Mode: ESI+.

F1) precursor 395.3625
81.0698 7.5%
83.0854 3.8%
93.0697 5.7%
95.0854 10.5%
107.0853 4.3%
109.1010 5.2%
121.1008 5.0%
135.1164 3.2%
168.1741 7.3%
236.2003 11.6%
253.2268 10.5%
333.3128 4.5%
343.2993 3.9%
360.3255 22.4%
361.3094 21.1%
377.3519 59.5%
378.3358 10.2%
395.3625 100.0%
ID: Ion formula C24H47N2O2+; adduct and structure open. Confidence 0.99. Eluted at 745 s.
Fragment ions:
- 81.0698 C6H9+
- 83.0854 C6H11+
- 93.0697 C7H9+
- 95.0854 C7H11+
- 107.0853 C8H11+
- 109.1010 C8H13+
- 135.1164 C10H15+
- 168.1741 C11H22N+
- 236.2003 C15H26NO+
- 253.2268 C15H29N2O+
- 360.3255 C24H42NO+ loss of H2O + NH3
- 377.3519 C24H45N2O+ loss of H2O
- 378.3358 C24H44NO2+ loss of NH3
- 395.3625 precursor

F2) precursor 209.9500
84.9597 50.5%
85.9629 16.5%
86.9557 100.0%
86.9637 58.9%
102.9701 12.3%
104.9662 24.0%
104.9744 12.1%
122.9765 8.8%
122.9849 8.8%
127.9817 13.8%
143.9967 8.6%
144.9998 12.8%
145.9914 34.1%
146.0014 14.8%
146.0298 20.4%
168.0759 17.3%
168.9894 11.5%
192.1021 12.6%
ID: Unknown. Eluted at 789 s.

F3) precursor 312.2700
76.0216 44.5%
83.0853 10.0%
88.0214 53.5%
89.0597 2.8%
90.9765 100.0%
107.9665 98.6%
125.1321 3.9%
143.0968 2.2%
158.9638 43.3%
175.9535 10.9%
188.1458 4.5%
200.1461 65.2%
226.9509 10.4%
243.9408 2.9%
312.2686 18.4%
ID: Unknown. Eluted at 777 s.

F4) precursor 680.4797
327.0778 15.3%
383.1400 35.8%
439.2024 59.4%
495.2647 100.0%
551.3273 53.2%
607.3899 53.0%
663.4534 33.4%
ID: [M+NH4]+ of C42H63O4P: Tris(2,4-di-tert-butylphenyl)phosphate, CC(C)(C)c1ccc(OP(=O)(Oc2ccc(C(C)(C)C)cc2C(C)(C)C)Oc2ccc(C(C)(C)C)cc2C(C)(C)C)c(C(C)(C)C)c1, or an isomer much like it. Class: Organic phosphoric acids and derivatives. Confidence 0.92. Eluted at 782 s.
Fragment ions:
- 327.0778 C18H16O4P+
- 383.1400 C22H24O4P+
- 439.2024 C26H32O4P+
- 495.2647 C30H40O4P+
- 551.3273 C34H48O4P+
- 607.3899 C38H56O4P+ loss of C4H11N
- 663.4534 C42H64O4P+ loss of NH3
Possible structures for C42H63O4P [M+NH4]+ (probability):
- 0.42 Tris(2,4-di-tert-butylphenyl)phosphate, CC(C)(C)c1ccc(OP(=O)(Oc2ccc(C(C)(C)C)cc2C(C)(C)C)Oc2ccc(C(C)(C)C)cc2C(C)(C)C)c(C(C)(C)C)c1
- 0.58 not listed

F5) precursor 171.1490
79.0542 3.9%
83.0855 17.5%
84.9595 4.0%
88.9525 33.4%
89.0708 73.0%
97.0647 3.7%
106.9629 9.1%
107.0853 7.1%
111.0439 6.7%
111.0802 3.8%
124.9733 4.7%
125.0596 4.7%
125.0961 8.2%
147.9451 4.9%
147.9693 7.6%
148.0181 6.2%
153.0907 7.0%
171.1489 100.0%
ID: Likely formula C9H18N2O ([M+H]+, ion C9H19N2O+). Confidence 0.94. Eluted at 846 s.
Fragment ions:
- 79.0542 C6H7+ loss of C3H12N2O
- 83.0855 C6H11+ loss of C3H8N2O
- 89.0708 C3H9N2O+ loss of C6H10
- 97.0647 C6H9O+ loss of C3H10N2
- 107.0853 C8H11+ loss of CH8N2O
- 111.0802 C7H11O+ loss of C2H8N2
- 125.0961 C8H13O+ loss of CH6N2
- 171.1489 precursor

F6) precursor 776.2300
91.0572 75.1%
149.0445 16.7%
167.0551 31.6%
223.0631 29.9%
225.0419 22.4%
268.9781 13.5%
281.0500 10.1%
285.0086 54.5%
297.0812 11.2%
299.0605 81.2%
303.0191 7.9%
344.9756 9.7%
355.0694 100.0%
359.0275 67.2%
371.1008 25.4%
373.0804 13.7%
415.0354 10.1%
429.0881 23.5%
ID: Not annotated. Eluted at 762 s.

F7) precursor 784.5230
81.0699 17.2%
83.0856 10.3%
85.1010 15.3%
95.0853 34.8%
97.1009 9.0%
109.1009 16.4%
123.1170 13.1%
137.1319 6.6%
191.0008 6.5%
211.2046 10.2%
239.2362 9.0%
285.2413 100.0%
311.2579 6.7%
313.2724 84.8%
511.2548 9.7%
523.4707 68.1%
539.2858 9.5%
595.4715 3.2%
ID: Lipid: SQDG 14:0_16:0 (C39H74O12S, [M+NH4]+). Eluted at 764 s.
Fragment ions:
- 81.0699 C6H9+
- 83.0856 C6H11+
- 85.1010 C6H13+
- 95.0853 C7H11+
- 97.1009 C7H13+
- 109.1009 C8H13+
- 123.1170 C9H15+
- 137.1319 C10H17+
- 191.0008 C6H7O5S+
- 211.2046 C14H27O+
- 239.2362 C16H31O+
- 285.2413 C17H33O3+
- 311.2579 C19H35O3+
- 313.2724 C19H37O3+
- 511.2548 C23H43O10S+
- 523.4707 C33H63O4+
- 539.2858 C25H47O10S+

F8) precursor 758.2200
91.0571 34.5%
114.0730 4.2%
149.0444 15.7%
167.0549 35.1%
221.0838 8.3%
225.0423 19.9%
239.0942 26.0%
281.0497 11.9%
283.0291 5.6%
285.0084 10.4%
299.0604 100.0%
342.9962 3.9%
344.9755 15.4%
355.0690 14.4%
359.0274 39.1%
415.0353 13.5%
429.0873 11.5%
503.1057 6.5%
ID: Unknown. Eluted at 773 s.

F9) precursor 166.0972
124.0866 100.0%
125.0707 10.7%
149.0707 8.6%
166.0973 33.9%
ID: Likely formula C8H11N3O ([M+H]+, ion C8H12N3O+). Confidence 0.84. Eluted at 758 s.
Fragment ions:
- 124.0866 C6H10N3+ loss of C2H2O
- 125.0707 C6H9N2O+ loss of C2H3N
- 149.0707 C8H9N2O+ loss of NH3
- 166.0973 precursor

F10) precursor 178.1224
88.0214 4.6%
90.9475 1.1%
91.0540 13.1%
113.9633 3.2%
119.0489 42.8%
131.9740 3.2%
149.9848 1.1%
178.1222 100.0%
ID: Ion formula C11H16NO+; adduct and structure open. Confidence 1.00. Eluted at 879 s.
Fragment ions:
- 91.0540 C7H7+ loss of C4H9NO
- 119.0489 C8H7O+ loss of C3H9N
- 178.1222 precursor
Possible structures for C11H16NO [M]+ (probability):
- 0.12 [(E)-2-(4-hydroxyphenyl)ethenyl]-trimethylazanium, C[N+](C)(C)C=Cc1ccc(O)cc1
- 0.10 trimethyl(phenacyl)azanium, C[N+](C)(C)CC(=O)c1ccccc1
- 0.06 trimethyl-(4-methylbenzoyl)azanium, Cc1ccc(C(=O)[N+](C)(C)C)cc1
- 0.05 (2-formylphenyl)methyl-trimethylazanium, C[N+](C)(C)Cc1ccccc1C=O
- 0.67 not listed

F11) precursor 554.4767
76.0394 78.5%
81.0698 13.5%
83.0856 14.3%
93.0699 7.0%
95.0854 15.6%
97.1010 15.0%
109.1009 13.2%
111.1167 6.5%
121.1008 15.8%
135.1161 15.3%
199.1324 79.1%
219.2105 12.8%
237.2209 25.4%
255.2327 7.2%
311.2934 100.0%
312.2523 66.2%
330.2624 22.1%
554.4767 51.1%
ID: Ion formula C33H64NO5+; adduct and structure open. Class: Carboxylic acids and derivatives. Confidence 0.99. Eluted at 758 s.
Fragment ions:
- 76.0394 C2H6NO2+
- 81.0698 C6H9+
- 83.0856 C6H11+
- 93.0699 C7H9+
- 95.0854 C7H11+
- 97.1010 C7H13+
- 109.1009 C8H13+
- 111.1167 C8H15+
- 135.1161 C10H15+
- 199.1324 C11H19O3+
- 219.2105 C16H27+
- 237.2209 C16H29O+
- 311.2934 C20H39O2+
- 312.2523 C18H34NO3+
- 330.2624 C18H36NO4+
- 554.4767 precursor

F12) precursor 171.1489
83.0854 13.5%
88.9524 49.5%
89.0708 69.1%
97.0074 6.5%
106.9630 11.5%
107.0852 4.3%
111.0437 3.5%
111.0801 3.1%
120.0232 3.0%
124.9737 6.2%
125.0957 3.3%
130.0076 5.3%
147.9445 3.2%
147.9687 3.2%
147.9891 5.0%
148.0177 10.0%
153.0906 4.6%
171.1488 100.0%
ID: Likely formula C9H18N2O ([M+H]+, ion C9H19N2O+). Confidence 0.94. Eluted at 883 s.
Fragment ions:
- 83.0854 C6H11+ loss of C3H8N2O
- 89.0708 C3H9N2O+ loss of C6H10
- 107.0852 C8H11+ loss of CH8N2O
- 111.0801 C7H11O+ loss of C2H8N2
- 125.0957 C8H13O+ loss of CH6N2
- 171.1488 precursor

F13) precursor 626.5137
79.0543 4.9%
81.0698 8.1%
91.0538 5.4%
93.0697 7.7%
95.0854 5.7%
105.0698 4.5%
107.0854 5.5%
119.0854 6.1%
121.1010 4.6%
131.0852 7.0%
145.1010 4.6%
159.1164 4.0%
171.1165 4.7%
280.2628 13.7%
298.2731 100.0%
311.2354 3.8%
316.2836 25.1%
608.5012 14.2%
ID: The ion is best explained as C40H68NO4+. Eluted at 778 s.
Fragment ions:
- 79.0543 C6H7+
- 81.0698 C6H9+
- 91.0538 C7H7+
- 93.0697 C7H9+
- 95.0854 C7H11+
- 105.0698 C8H9+
- 107.0854 C8H11+
- 119.0854 C9H11+
- 131.0852 C10H11+
- 171.1165 C13H15+
- 280.2628 C18H34NO+
- 298.2731 C18H36NO2+
- 316.2836 C18H38NO3+
- 608.5012 C40H66NO3+ loss of H2O

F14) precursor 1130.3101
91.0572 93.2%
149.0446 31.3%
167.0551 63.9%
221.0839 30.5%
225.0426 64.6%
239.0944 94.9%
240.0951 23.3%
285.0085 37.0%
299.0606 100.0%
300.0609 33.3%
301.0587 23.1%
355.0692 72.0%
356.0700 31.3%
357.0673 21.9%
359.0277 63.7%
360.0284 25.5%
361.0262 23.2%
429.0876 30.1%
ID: Not annotated. Eluted at 782 s.

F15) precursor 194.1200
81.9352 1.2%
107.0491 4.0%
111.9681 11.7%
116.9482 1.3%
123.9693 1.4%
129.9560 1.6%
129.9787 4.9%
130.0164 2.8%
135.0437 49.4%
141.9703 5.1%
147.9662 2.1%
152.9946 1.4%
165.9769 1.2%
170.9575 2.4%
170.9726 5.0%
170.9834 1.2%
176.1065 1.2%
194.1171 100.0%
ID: Ion formula C11H16NO2+; adduct and structure open. Confidence 0.91. Eluted at 792 s.
Fragment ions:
- 107.0491 C7H7O+ loss of C4H9NO
- 135.0437 C8H7O2+ loss of C3H9N
- 194.1171 precursor

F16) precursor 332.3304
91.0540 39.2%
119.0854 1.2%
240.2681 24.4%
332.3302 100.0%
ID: [M]+ of C23H42N: Benzyl-dimethyl-tetradecylammonium, CCCCCCCCCCCCCC[N+](C)(C)Cc1ccccc1, or an isomer much like it. Class: Benzene and substituted derivatives. Confidence 0.99. Eluted at 776 s.
Fragment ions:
- 91.0540 C7H7+
- 240.2681 C16H34N+ loss of C7H8
- 332.3302 precursor
Possible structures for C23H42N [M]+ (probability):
- 0.99 Benzyl-dimethyl-tetradecylammonium, CCCCCCCCCCCCCC[N+](C)(C)Cc1ccccc1
- 0.01 not listed

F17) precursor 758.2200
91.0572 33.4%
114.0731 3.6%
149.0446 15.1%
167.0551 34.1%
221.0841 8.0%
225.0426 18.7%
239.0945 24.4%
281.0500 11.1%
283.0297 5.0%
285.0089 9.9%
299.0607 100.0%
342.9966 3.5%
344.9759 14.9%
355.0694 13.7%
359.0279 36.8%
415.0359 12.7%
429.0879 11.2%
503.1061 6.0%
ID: No annotation. Eluted at 780 s.

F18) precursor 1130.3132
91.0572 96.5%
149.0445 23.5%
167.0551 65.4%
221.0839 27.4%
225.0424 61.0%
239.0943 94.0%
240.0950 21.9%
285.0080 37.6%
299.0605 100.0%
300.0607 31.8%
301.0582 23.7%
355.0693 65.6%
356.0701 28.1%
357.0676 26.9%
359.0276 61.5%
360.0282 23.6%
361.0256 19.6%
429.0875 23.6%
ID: No annotation. Eluted at 753 s.

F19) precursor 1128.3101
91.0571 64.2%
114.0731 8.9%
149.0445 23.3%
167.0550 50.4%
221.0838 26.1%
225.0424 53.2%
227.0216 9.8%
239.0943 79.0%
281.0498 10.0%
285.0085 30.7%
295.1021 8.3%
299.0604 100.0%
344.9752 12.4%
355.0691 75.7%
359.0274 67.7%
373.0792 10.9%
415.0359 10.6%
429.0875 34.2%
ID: No annotation. Eluted at 754 s.
